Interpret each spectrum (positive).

{"SpectrumId": "F1", "PrecMz": 278.1896, "Charge": "1+", "ions": [[91.053, 570, "C7H7+"], [105.069, 487, "C8H9+"], [115.054, 425, "C9H7+"], [117.070, 906, "C9H9+"], [155.086, 306, "C12H11+"], [178.079, 302], [191.087, 741, "C15H11+ (loss of C5H13N)"], [192.094, 416], [198.930, 538], [203.083, 437], [205.100, 750, "C16H13+ (loss of C4H11N)"], [218.109, 1000], [233.132, 680, "C18H17+ (loss of C2H7N)"], [234.951, 847]]}
Call: Composition C20H24N+; not identified further. Class: Dibenzocycloheptenes. Confidence 1.00. Retention 1.1 min.

{"SpectrumId": "F2", "PrecMz": 278.1900, "Charge": "1+", "ions": [[91.054, 300, "C7H7+"], [105.070, 591, "C8H9+"], [117.069, 583, "C9H9+"], [155.087, 472, "C12H11+"], [178.078, 341], [179.084, 351, "C14H11+ (loss of C6H13N)"], [191.085, 1000, "C15H11+ (loss of C5H13N)"], [192.090, 445], [203.084, 325], [204.094, 442], [205.102, 448, "C16H13+ (loss of C4H11N)"], [218.109, 468], [234.951, 580], [278.188, 351, "precursor"]]}
Call: Composition C20H24N+; not identified further. Class: Dibenzocycloheptenes. Confidence 1.00. Retention 2.2 min.

{"SpectrumId": "F3", "PrecMz": 242.2842, "Charge": "1+", "ions": [[100.110, 381], [112.049, 70], [130.159, 127, "C8H20N+"], [142.158, 1000, "C9H20N+"], [143.162, 70], [157.892, 71], [159.033, 73], [167.082, 69], [184.208, 270], [185.208, 89], [186.222, 316, "C12H28N+ (loss of C4H8)"], [188.160, 74], [212.058, 79], [242.283, 380, "precursor"]]}
Call: Composition C16H36N+; not identified further. Class: Organonitrogen compounds. Confidence 1.00. Retention 0.5 min.

{"SpectrumId": "F4", "PrecMz": 512.5032, "Charge": "1+", "ions": [[102.091, 99, "C5H12NO+"], [228.228, 92], [256.264, 1000, "C16H34NO+"], [257.266, 231], [283.261, 959, "C18H35O2+"], [284.265, 227], [311.294, 113, "C20H39O2+"], [315.249, 91], [317.116, 85], [327.226, 127], [359.277, 86], [510.830, 91], [510.958, 84], [512.504, 530, "precursor"]]}
Call: Composition C32H66NO3+; not identified further. Confidence 0.94. Retention 9.1 min.

{"SpectrumId": "F5", "PrecMz": 212.1431, "Charge": "1+", "ions": [[92.050, 132, "C6H6N+"], [93.057, 195], [95.087, 82, "C7H11+"], [98.976, 92], [120.080, 1000, "C8H10N+ (loss of C7H8)"], [120.101, 73], [121.088, 71], [152.063, 97], [153.069, 114, "C12H9+ (loss of C3H9N)"], [168.082, 89, "C12H10N+ (loss of C3H8)"], [169.089, 128], [170.097, 320, "C12H12N+ (loss of C3H6)"], [196.109, 80], [212.144, 369, "precursor"]]}
Call: Ion C15H18N+, likely [M+H]+ of C15H17N; structure open. Confidence 0.84. Retention 7.0 min.
Chance of each structure for C15H17N [M+H]+: N-phenyl-4-propan-2-ylaniline, CC(C)c1ccc(Nc2ccccc2)cc1 (0.22); 2-(4-phenylbutyl)pyridine, c1ccc(CCCCc2ccccn2)cc1 (0.17); not listed (0.61)

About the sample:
Acquired on: maXis
Study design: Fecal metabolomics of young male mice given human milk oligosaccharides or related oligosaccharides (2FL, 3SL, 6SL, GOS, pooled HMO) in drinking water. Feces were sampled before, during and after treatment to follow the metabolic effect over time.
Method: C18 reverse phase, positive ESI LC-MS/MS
Run type: blank
